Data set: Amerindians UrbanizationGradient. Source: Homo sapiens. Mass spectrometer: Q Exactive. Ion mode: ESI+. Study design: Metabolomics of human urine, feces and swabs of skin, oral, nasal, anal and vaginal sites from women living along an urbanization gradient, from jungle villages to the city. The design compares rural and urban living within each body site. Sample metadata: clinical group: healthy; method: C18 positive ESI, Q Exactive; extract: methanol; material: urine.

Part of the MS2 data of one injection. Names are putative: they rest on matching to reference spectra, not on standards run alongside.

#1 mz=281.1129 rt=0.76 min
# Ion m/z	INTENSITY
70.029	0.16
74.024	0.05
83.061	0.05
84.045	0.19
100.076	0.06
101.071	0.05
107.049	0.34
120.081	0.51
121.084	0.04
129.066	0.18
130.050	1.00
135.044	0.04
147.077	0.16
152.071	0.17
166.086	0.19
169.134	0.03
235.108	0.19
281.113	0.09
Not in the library, but it fragments like FA 9:4 amide of glutamine offset by +1.9793 = +O -CH2. So [M+H]+ of C13H16N2O5. Treat the relationship as a lead only.
Fragment ions: 83.061 C4H7N2+; 84.045 C4H6NO+; 101.071 C4H9N2O+; 107.049 C7H7O+; 120.081 C8H10N+; 129.066 C5H9N2O2+; 130.050 C5H8NO3+; 135.044 C8H7O2+; 147.077 C5H11N2O3+; 152.071 C8H10NO2+; 235.108 C12H15N2O3+ loss of CH2O2; 281.113 C13H17N2O5+ precursor

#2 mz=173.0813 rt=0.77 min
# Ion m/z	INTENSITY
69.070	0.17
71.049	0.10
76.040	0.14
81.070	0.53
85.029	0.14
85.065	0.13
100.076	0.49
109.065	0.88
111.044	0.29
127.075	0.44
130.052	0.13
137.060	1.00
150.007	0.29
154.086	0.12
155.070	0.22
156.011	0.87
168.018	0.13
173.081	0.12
Composition C8H13O4+; not identified further. Estimated probability 1.00.
Fragment ions: 69.070 C5H9+; 71.049 C4H7O+; 81.070 C6H9+ loss of C2H4O4; 85.029 C4H5O2+ loss of C4H8O2; 85.065 C5H9O+ loss of C3H4O3; 109.065 C7H9O+ loss of CH2O2 + H2O; 111.044 C6H7O2+ loss of C2H6O2; 127.075 C7H11O2+ loss of CH2O2; 137.060 C8H9O2+ loss of 2 H2O; 155.070 C8H11O3+ loss of H2O; 173.081 C8H13O4+ precursor

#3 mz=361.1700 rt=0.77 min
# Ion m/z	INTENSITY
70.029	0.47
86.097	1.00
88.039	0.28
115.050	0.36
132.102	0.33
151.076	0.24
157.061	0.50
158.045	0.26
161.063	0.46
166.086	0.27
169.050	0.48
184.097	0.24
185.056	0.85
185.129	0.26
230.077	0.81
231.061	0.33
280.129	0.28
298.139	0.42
Likely formula C14H24N4O7 ([M+H]+, ion C14H25N4O7+). Estimated probability 0.98.
Fragment ions: 70.029 C3H4NO+; 86.097 C5H12N+; 88.039 C3H6NO2+; 115.050 C4H7N2O2+; 132.102 C6H14NO2+; 151.076 C9H11O2+; 157.061 C6H9N2O3+; 158.045 C6H8NO4+; 166.086 C9H12NO2+; 169.050 C8H9O4+; 184.097 C9H14NO3+; 185.056 C7H9N2O4+; 185.129 C9H17N2O2+; 230.077 C8H12N3O5+; 231.061 C8H11N2O6+; 280.129 C13H18N3O4+ loss of CH7NO3; 298.139 C13H20N3O5+ loss of CH5NO2

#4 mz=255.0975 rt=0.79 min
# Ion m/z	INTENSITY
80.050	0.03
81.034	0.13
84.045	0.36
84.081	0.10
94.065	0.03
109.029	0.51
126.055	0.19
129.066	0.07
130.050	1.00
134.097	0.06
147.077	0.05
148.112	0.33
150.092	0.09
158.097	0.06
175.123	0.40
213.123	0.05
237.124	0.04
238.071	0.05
Composition C11H15N2O5+; not identified further. Class: Carboxylic acids and derivatives. Estimated probability 1.00.
Fragment ions: 81.034 C5H5O+; 84.045 C4H6NO+; 84.081 C5H10N+; 109.029 C6H5O2+; 126.055 C6H8NO2+; 129.066 C5H9N2O2+; 130.050 C5H8NO3+; 134.097 C9H12N+; 147.077 C5H11N2O3+; 148.112 C10H14N+; 150.092 C9H12NO+; 238.071 C11H12NO5+ loss of NH3

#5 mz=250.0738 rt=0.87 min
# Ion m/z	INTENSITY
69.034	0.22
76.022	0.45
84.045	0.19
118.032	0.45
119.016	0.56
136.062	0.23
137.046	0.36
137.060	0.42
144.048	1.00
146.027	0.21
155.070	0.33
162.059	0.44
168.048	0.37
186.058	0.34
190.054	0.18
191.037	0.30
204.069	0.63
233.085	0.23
Likely formula C9H15NO5S ([M+H]+, ion C9H16NO5S+). Class: Carboxylic acids and derivatives. Estimated probability 0.94.
Ranked candidates for C9H15NO5S [M+H]+: CC(=O)NC(CSCC(C)C(=O)O)C(=O)O, p=0.35; 3-[(2R)-2-acetamido-2-carboxyethyl]sulfanylbutanoic acid, CC(=O)NC(CSC(C)CC(=O)O)C(=O)O, p=0.26; not listed, p=0.39
Fragment ions: 69.034 C4H5O+; 76.022 C2H6NS+; 84.045 C4H6NO+; 118.032 C4H8NOS+; 119.016 C4H7O2S+; 137.060 C8H9O2+; 144.048 C6H10NOS+; 146.027 C5H8NO2S+; 155.070 C8H11O3+ loss of CH5NO2S; 162.059 C6H12NO2S+ loss of C3H4O3; 168.048 C8H10NOS+ loss of CH6O4; 186.058 C8H12NO2S+ loss of CH2O2 + H2O; 190.054 C7H12NO3S+ loss of C2H4O2; 191.037 C7H11O4S+ loss of C2H5NO; 204.069 C8H14NO3S+ loss of CH2O2

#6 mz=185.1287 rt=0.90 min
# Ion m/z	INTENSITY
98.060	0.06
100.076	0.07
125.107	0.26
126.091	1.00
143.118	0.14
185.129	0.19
Composition C9H17N2O2+; not identified further. Class: Pyrrolidines. Estimated probability 1.00.
Fragment ions: 98.060 C5H8NO+ loss of C4H9NO; 100.076 C5H10NO+ loss of C4H7NO; 125.107 C7H13N2+ loss of C2H4O2; 126.091 C7H12NO+ loss of C2H5NO; 143.118 C7H15N2O+ loss of C2H2O; 185.129 C9H17N2O2+ precursor

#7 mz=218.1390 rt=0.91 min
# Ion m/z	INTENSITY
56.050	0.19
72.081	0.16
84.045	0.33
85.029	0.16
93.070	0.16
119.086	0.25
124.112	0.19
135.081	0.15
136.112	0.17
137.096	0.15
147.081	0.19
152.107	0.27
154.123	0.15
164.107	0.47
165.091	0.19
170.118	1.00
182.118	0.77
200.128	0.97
Composition C10H20NO4+; not identified further. Estimated probability 1.00.
Fragment ions: 56.050 C3H6N+; 72.081 C4H10N+; 84.045 C4H6NO+; 85.029 C4H5O2+; 93.070 C7H9+; 119.086 C9H11+ loss of CH9NO4; 124.112 C8H14N+ loss of C2H6O4; 135.081 C9H11O+ loss of CH9NO3; 136.112 C9H14N+ loss of CH6O4; 137.096 C9H13O+ loss of CH7NO3; 147.081 C10H11O+ loss of H9NO3; 152.107 C9H14NO+ loss of CH6O3; 154.123 C9H16NO+ loss of CH2O2 + H2O; 164.107 C10H14NO+ loss of 3 H2O; 165.091 C10H13O2+ loss of 2 H2O + NH3; 170.118 C9H16NO2+ loss of CH4O2; 182.118 C10H16NO2+ loss of 2 H2O; 200.128 C10H18NO3+ loss of H2O

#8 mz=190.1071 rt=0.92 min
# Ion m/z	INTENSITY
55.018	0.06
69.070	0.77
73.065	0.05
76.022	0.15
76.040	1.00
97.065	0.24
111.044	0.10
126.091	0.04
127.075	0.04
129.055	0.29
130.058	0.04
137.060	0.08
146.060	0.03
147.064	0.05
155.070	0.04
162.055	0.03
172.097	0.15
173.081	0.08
Composition C8H16NO4+; not identified further. Class: Carboxylic acids and derivatives. Estimated probability 1.00.
Fragment ions: 55.018 C3H3O+; 69.070 C5H9+; 73.065 C4H9O+; 76.040 C2H6NO2+; 97.065 C6H9O+ loss of C2H7NO3; 111.044 C6H7O2+ loss of C2H9NO2; 127.075 C7H11O2+ loss of CH5NO2; 129.055 C6H9O3+ loss of C2H7NO; 137.060 C8H9O2+ loss of 2 H2O + NH3; 172.097 C8H14NO3+ loss of H2O; 173.081 C8H13O4+ loss of NH3

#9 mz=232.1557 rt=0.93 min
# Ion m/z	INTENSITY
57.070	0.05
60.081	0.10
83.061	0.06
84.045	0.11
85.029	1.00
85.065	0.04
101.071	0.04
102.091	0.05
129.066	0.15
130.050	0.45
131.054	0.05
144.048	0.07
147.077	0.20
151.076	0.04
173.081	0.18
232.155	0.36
[M+H]+ of CAR 4:0, C11H21NO4 (rule-based lipid annotation).
Fragment ions: 57.070 C4H9+; 60.081 C3H10N+; 84.045 C4H6NO+; 85.029 C4H5O2+; 85.065 C5H9O+; 102.091 C5H12NO+; 130.050 C5H8NO3+; 173.081 C8H13O4+ loss of C3H9N; 232.155 C11H22NO4+ precursor

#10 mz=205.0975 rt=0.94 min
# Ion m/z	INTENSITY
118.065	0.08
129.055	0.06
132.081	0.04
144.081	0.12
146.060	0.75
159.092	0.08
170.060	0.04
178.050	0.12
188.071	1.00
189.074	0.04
Tryptophan, C11H12N2O2, [M+H]+, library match (level 2). SMILES C(c1c[nH]c2ccccc12)C(N)C(=O)O Alternative with the same formula: O=C(O)CNCc1c[nH]c2ccccc12. Class: Indoles and derivatives.
Fragment ions: 118.065 C8H8N+ loss of C3H5NO2; 132.081 C9H10N+ loss of C2H3NO2; 144.081 C10H10N+ loss of CH3NO2; 146.060 C9H8NO+ loss of C2H5NO; 159.092 C10H11N2+ loss of CH2O2; 170.060 C11H8NO+ loss of H2O + NH3; 188.071 C11H10NO2+ loss of NH3

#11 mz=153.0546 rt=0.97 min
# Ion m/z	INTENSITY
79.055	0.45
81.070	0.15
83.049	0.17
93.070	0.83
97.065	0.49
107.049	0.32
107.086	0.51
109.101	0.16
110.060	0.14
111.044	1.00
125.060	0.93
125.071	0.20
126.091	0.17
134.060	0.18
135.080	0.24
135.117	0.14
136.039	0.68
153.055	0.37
Composition C8H9O3+; not identified further. Estimated probability 1.00.
Fragment ions: 79.055 C6H7+ loss of C2H2O3; 81.070 C6H9+ loss of C2O3; 83.049 C5H7O+ loss of C3H2O2; 97.065 C6H9O+ loss of C2O2; 107.049 C7H7O+ loss of CH2O2; 111.044 C6H7O2+ loss of C2H2O; 125.060 C7H9O2+ loss of CO; 153.055 C8H9O3+ precursor

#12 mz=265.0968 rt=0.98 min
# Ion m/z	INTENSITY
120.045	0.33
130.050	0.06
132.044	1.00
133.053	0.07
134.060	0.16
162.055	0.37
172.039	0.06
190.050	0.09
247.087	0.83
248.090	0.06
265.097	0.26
Likely formula C16H12N2O2 ([M+H]+, ion C16H13N2O2+). Estimated probability 0.99.
Ranked candidates for C16H12N2O2 [M+H]+: 2-(3-oxo-1,2-dihydroindol-2-yl)-1,2-dihydroindol-3-one, O=C1c2ccccc2NC1C1Nc2ccccc2C1=O, p=0.11; 1-(3-oxo-1,2-dihydroindol-2-yl)-2H-indol-3-one, O=C1CN(C2Nc3ccccc3C2=O)c2ccccc21, p=0.03; not listed, p=0.86
Fragment ions: 120.045 C7H6NO+; 132.044 C8H6NO+; 134.060 C8H8NO+; 162.055 C9H8NO2+; 172.039 C10H6NO2+ loss of C6H7N; 247.087 C16H11N2O+ loss of H2O; 265.097 C16H13N2O2+ precursor

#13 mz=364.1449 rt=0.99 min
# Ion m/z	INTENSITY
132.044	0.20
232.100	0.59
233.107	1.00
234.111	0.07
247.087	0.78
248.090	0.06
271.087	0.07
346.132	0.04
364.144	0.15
Likely formula C24H17N3O ([M+H]+, ion C24H18N3O+). Class: Indoles and derivatives. Estimated probability 0.99.
Fragment ions: 132.044 C8H6NO+; 232.100 C16H12N2+•; 233.107 C16H13N2+; 247.087 C16H11N2O+; 271.087 C18H11N2O+ loss of C6H7N; 364.144 C24H18N3O+ precursor

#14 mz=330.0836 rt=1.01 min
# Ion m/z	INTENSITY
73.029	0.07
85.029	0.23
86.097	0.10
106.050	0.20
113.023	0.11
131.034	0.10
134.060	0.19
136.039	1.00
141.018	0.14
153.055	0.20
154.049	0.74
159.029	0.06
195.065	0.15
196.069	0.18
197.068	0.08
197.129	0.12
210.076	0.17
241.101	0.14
Likely formula C13H15NO9 ([M+H]+, ion C13H16NO9+). Class: Organooxygen compounds. Estimated probability 0.91.
Fragment ions: 73.029 C3H5O2+; 85.029 C4H5O2+; 86.097 C5H12N+; 106.050 C3H8NO3+; 113.023 C5H5O3+; 131.034 C5H7O4+; 134.060 C8H8NO+; 136.039 C7H6NO2+; 141.018 C6H5O4+; 153.055 C8H9O3+; 154.049 C7H8NO3+; 159.029 C6H7O5+; 195.065 C10H11O4+; 210.076 C10H12NO4+

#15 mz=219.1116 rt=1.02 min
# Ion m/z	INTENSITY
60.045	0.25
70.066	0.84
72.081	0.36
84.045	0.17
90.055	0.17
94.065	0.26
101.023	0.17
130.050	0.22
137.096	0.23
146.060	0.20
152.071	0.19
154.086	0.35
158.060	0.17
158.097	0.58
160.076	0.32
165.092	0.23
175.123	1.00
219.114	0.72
Composition C12H15N2O2+; not identified further. Estimated probability 0.96.
Fragment ions: 60.045 C2H6NO+; 70.066 C4H8N+; 72.081 C4H10N+; 84.045 C4H6NO+; 90.055 C3H8NO2+; 94.065 C6H8N+; 137.096 C9H13O+ loss of C3H2N2O; 146.060 C9H8NO+ loss of C3H7NO; 152.071 C8H10NO2+ loss of C4H5N; 154.086 C8H12NO2+ loss of C4H3N; 158.060 C10H8NO+ loss of C2H7NO; 158.097 C11H12N+ loss of CH3NO2; 160.076 C10H10NO+ loss of C2H5NO; 165.092 C10H13O2+ loss of C2H2N2; 175.123 C11H15N2+ loss of CO2; 219.114 C12H15N2O2+ precursor

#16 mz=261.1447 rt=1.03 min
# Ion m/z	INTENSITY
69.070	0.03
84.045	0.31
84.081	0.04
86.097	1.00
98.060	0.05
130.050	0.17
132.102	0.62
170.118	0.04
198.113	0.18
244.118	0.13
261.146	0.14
C11H20N2O5, seen as [M+H]+. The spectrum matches gamma-Glutamylleucine, CC(C)CC(NC(=O)CCC(N)C(=O)O)C(=O)O (MSI level 2). A positional isomer or stereoisomer could give the same spectrum. (Organic acids and derivatives > Carboxylic acids and derivatives).
Fragment ions: 84.045 C4H6NO+; 86.097 C5H12N+; 130.050 C5H8NO3+; 132.102 C6H14NO2+; 170.118 C9H16NO2+ loss of C2H5NO3; 198.113 C10H16NO3+ loss of CH5NO2; 244.118 C11H18NO5+ loss of NH3; 261.146 C11H21N2O5+ precursor

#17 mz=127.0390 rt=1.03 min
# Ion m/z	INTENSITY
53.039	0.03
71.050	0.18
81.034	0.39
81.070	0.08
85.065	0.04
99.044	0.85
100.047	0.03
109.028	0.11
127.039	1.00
Composition C6H7O3+; not identified further. Estimated probability 1.00.
Fragment ions: 71.050 C4H7O+ loss of C2O2; 81.034 C5H5O+ loss of CH2O2; 99.044 C5H7O2+ loss of CO; 109.028 C6H5O2+ loss of H2O; 127.039 C6H7O3+ precursor

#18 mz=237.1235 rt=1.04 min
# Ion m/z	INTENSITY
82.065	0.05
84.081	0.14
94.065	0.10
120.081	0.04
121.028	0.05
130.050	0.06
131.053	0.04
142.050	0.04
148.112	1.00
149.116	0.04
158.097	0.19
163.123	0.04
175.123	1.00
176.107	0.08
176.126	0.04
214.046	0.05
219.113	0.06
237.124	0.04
Composition C12H17N2O3+; not identified further. Estimated probability 1.00.
Fragment ions: 82.065 C5H8N+; 84.081 C5H10N+; 94.065 C6H8N+; 121.028 C7H5O2+; 130.050 C5H8NO3+; 142.050 C6H8NO3+ loss of C6H9N; 148.112 C10H14N+ loss of C2H3NO3; 158.097 C11H12N+ loss of CH5NO3; 163.123 C10H15N2+ loss of C2H2O3; 175.123 C11H15N2+ loss of CH2O3; 176.107 C11H14NO+ loss of CH3NO2; 219.113 C12H15N2O2+ loss of H2O; 237.124 C12H17N2O3+ precursor

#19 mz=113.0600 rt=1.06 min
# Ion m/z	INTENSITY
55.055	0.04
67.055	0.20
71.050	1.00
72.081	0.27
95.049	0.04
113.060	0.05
Composition C6H9O2+; not identified further. Possibly formed in the source. Estimated probability 1.00.
Fragment ions: 67.055 C5H7+ loss of CH2O2; 71.050 C4H7O+ loss of C2H2O; 113.060 C6H9O2+ precursor

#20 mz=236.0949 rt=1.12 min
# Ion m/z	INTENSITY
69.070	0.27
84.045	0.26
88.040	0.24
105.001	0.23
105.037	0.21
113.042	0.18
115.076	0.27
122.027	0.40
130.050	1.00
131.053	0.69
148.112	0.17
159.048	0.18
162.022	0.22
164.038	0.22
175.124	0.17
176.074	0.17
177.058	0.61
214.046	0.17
Likely formula C9H17NO4S ([M+H]+, ion C9H18NO4S+). Class: Carboxylic acids and derivatives. Estimated probability 0.97.
Ranked candidates for C9H17NO4S [M+H]+: 2-acetamido-3-(4-hydroxybutan-2-ylsulfanyl)propanoic acid, CC(=O)NC(CSC(C)CCO)C(=O)O, p=0.12; CC(=O)NC(CSCC(C)CO)C(=O)O, p=0.05; not listed, p=0.83
Fragment ions: 69.070 C5H9+; 84.045 C4H6NO+; 88.040 C3H6NO2+; 105.001 C3H5O2S+; 105.037 C4H9OS+; 113.042 C6H9S+; 115.076 C6H11O2+; 122.027 C3H8NO2S+; 130.050 C5H8NO3+; 131.053 C6H11OS+; 159.048 C7H11O2S+ loss of C2H7NO2; 162.022 C5H8NO3S+ loss of C4H10O; 164.038 C5H10NO3S+ loss of C4H8O; 176.074 C7H14NO2S+ loss of C2H4O2; 177.058 C7H13O3S+ loss of C2H5NO

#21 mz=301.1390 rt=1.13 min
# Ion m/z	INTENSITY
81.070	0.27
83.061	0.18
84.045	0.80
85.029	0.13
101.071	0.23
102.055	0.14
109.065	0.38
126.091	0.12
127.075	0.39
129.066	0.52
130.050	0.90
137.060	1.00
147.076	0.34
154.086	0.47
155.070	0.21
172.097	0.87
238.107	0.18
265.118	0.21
Composition C13H21N2O6+; not identified further. Class: Carboxylic acids and derivatives. Estimated probability 1.00.
Fragment ions: 81.070 C6H9+; 83.061 C4H7N2+; 84.045 C4H6NO+; 85.029 C4H5O2+; 101.071 C4H9N2O+; 102.055 C4H8NO2+; 109.065 C7H9O+; 126.091 C7H12NO+; 127.075 C7H11O2+; 129.066 C5H9N2O2+; 130.050 C5H8NO3+; 137.060 C8H9O2+; 147.076 C5H11N2O3+; 154.086 C8H12NO2+; 155.070 C8H11O3+; 172.097 C8H14NO3+; 238.107 C12H16NO4+ loss of CH5NO2; 265.118 C13H17N2O4+ loss of 2 H2O

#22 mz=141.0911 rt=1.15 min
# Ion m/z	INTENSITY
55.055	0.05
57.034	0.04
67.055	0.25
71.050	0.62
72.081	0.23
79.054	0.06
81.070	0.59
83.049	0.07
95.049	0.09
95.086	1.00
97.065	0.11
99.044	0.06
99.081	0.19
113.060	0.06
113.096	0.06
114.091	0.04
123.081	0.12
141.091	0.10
Composition C8H13O2+; not identified further. Estimated probability 1.00.
Fragment ions: 55.055 C4H7+ loss of C4H6O2; 57.034 C3H5O+ loss of C5H8O; 67.055 C5H7+ loss of C3H6O2; 71.050 C4H7O+ loss of C4H6O; 79.054 C6H7+ loss of C2H6O2; 81.070 C6H9+ loss of C2H4O2; 83.049 C5H7O+ loss of C3H6O; 95.049 C6H7O+ loss of C2H6O; 95.086 C7H11+ loss of CH2O2; 97.065 C6H9O+ loss of C2H4O; 99.044 C5H7O2+ loss of C3H6; 99.081 C6H11O+ loss of C2H2O; 113.060 C6H9O2+ loss of C2H4; 113.096 C7H13O+ loss of CO; 123.081 C8H11O+ loss of H2O; 141.091 C8H13O2+ precursor

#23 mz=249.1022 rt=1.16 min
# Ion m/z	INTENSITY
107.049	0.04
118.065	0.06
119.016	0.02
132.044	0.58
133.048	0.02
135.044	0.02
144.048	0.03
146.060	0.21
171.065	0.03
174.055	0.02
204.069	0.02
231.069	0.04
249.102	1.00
Likely formula C16H12N2O ([M+H]+, ion C16H13N2O+). Class: Indoles and derivatives. Estimated probability 0.92.
Ranked candidates for C16H12N2O [M+H]+: 2-(1H-indol-3-yl)-1,2-dihydroindol-3-one, O=C1c2ccccc2NC1c1c[nH]c2ccccc12, p=0.33; 3-(1H-indol-3-yl)-1,3-dihydroindol-2-one, OC1=Nc2ccccc2C1c1c[nH]c2ccccc12 (in silico), p=0.04; 2-(1H-indol-3-ylmethylideneamino)benzaldehyde, O=Cc1ccccc1N=Cc1c[nH]c2ccccc12, p=0.04; not listed, p=0.59
Fragment ions: 107.049 C7H7O+; 118.065 C8H8N+; 132.044 C8H6NO+; 146.060 C9H8NO+; 249.102 C16H13N2O+ precursor

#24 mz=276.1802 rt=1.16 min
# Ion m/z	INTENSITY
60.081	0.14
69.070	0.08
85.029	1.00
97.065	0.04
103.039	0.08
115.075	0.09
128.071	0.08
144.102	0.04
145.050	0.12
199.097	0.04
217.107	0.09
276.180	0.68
Level 3: CAR 6:0;O | C13H25NO5 | [M+H]+. The places of the oxygens and of any double bond are not determined.
Fragment ions: 60.081 C3H10N+; 69.070 C5H9+; 85.029 C4H5O2+; 103.039 C4H7O3+; 115.075 C6H11O2+; 128.071 C6H10NO2+; 145.050 C6H9O4+; 217.107 C10H17O5+ loss of C3H9N; 276.180 C13H26NO5+ precursor

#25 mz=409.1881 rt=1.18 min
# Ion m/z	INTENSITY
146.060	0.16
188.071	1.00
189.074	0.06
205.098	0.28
Composition C22H25N4O4+; not identified further. Class: Indoles and derivatives. Estimated probability 0.99.
Ranked candidates for C11H12N2O2 [2M+H]+: Tryptophan, NC(Cc1c[nH]c2ccccc12)C(=O)O, p=0.30; not listed, p=0.70
Fragment ions: 146.060 C9H8NO+; 188.071 C11H10NO2+; 205.098 C11H13N2O2+

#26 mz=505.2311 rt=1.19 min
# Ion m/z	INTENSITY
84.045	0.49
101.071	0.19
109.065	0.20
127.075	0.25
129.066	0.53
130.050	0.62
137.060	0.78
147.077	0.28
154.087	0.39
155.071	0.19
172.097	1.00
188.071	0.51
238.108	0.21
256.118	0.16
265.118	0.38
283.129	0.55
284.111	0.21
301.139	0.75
Likely formula C24H32N4O8 ([M+H]+, ion C24H33N4O8+). Class: Carboxylic acids and derivatives. Estimated probability 0.96.
Fragment ions: 84.045 C4H6NO+; 101.071 C4H9N2O+; 109.065 C7H9O+; 127.075 C7H11O2+; 129.066 C5H9N2O2+; 130.050 C5H8NO3+; 137.060 C8H9O2+; 147.077 C5H11N2O3+; 154.087 C8H12NO2+; 155.071 C8H11O3+; 172.097 C8H14NO3+; 188.071 C11H10NO2+; 238.108 C12H16NO4+; 256.118 C12H18NO5+; 265.118 C13H17N2O4+; 283.129 C13H19N2O5+; 284.111 C8H18N3O8+; 301.139 C13H21N2O6+

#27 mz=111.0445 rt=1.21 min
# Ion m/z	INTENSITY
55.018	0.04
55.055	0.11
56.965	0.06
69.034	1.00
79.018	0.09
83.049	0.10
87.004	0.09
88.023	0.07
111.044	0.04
Composition C6H7O2+; not identified further. Possibly formed in the source. Estimated probability 1.00.
Fragment ions: 55.055 C4H7+ loss of C2O2; 69.034 C4H5O+ loss of C2H2O; 79.018 C5H3O+ loss of CH4O; 83.049 C5H7O+ loss of CO; 111.044 C6H7O2+ precursor

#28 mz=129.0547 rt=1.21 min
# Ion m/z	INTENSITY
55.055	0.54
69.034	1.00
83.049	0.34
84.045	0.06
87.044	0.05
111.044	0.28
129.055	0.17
Composition C6H9O3+; not identified further. Possibly formed in the source. Estimated probability 1.00.
Fragment ions: 55.055 C4H7+ loss of C2H2O3; 69.034 C4H5O+ loss of C2H4O2; 83.049 C5H7O+ loss of CH2O2; 87.044 C4H7O2+ loss of C2H2O; 111.044 C6H7O2+ loss of H2O; 129.055 C6H9O3+ precursor

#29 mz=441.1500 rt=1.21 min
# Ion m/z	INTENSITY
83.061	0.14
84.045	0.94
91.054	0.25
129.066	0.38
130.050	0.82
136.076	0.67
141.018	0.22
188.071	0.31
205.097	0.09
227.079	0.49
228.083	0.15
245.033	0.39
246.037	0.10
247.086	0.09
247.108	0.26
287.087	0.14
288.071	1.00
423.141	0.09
Likely formula C19H24N2O10 ([M+H]+, ion C19H25N2O10+). Class: Carboxylic acids and derivatives. Estimated probability 0.95.
Ranked candidates for C19H24N2O10 [M+H]+: NC(=O)CCC(NC(=O)Cc1ccccc1)C(=O)OC1OC(C(=O)O)C(O)C(O)C1O (in silico), p=0.13; not listed, p=0.87
Fragment ions: 83.061 C4H7N2+; 84.045 C4H6NO+; 91.054 C7H7+; 129.066 C5H9N2O2+; 130.050 C5H8NO3+; 136.076 C8H10NO+; 141.018 C6H5O4+; 188.071 C11H10NO2+; 205.097 C11H13N2O2+; 227.079 C10H13NO5+•; 245.033 C12H7NO5+•; 247.086 C16H11N2O+; 247.108 C13H15N2O3+; 287.087 C11H15N2O7+; 288.071 C11H14NO8+; 423.141 C19H23N2O9+ loss of H2O
